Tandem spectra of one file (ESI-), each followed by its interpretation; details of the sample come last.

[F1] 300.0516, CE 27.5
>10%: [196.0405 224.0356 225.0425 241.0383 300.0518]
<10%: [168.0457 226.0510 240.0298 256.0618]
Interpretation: The ion is C15H10NO6-. Confidence 0.98.
Fragment ions: 168.0457: C11H6NO-; 225.0425: C13H7NO3-•; 226.0510: C13H8NO3- (loss of C2H2O3); 241.0383: C13H7NO4-•; 256.0618: C14H10NO4- (loss of CO2); 300.0518: precursor

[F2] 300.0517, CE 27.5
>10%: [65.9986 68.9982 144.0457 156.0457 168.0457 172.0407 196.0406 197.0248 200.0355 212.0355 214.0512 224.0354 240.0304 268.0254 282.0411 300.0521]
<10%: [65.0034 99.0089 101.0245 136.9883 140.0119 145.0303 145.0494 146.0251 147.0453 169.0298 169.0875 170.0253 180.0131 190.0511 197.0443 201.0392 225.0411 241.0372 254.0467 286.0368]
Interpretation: The ion is C15H10NO6-. Confidence 1.00.
Fragment ions: 65.0034: C4HO-; 65.9986: C3NO-; 68.9982: C3HO2-; 99.0089: C4H3O3-; 144.0457: C9H6NO-; 147.0453: C9H7O2-; 156.0457: C10H6NO-; 168.0457: C11H6NO-; 172.0407: C10H6NO2-; 200.0355: C11H6NO3-; 214.0512: C12H8NO3- (loss of C3H2O3); 254.0467: C14H8NO4- (loss of CH2O2); 282.0411: C15H8NO5- (loss of H2O); 286.0368: C14H8NO6- (loss of CH2); 300.0521: precursor

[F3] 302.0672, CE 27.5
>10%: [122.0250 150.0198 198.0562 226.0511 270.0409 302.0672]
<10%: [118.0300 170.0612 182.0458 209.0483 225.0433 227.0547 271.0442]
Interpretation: Likely formula C15H13NO6 ([M-H]-, ion C15H12NO6-). Likely class: Benzene and substituted derivatives. Confidence 1.00.
Fragment ions: 118.0300: C7H4NO-; 122.0250: C6H4NO2-; 150.0198: C7H4NO3-; 170.0612: C11H8NO-; 182.0458: C8H8NO4-; 198.0562: C12H8NO2-; 226.0511: C13H8NO3- (loss of C2H4O3); 270.0409: C14H8NO5- (loss of CH4O); 302.0672: precursor

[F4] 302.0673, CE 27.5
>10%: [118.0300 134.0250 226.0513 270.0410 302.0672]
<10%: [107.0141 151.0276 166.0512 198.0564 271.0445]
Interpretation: Likely formula C15H13NO6 ([M-H]-, ion C15H12NO6-). Confidence 0.99.
Fragment ions: 118.0300: C7H4NO-; 134.0250: C7H4NO2-; 166.0512: C8H8NO3-; 198.0564: C12H8NO2-; 226.0513: C13H8NO3- (loss of C2H4O3); 270.0410: C14H8NO5- (loss of CH4O); 302.0672: precursor

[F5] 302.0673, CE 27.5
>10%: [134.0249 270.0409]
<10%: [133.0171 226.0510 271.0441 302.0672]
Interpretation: Likely formula C15H13NO6 ([M-H]-, ion C15H12NO6-). Likely class: Benzene and substituted derivatives. Confidence 0.99.
Fragment ions: 134.0249: C7H4NO2-; 226.0510: C13H8NO3- (loss of C2H4O3); 270.0409: C14H8NO5- (loss of CH4O); 302.0672: precursor

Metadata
Organism listed for the study: Aconitum carmichaelii
Acquired on: Q Exactive
Title: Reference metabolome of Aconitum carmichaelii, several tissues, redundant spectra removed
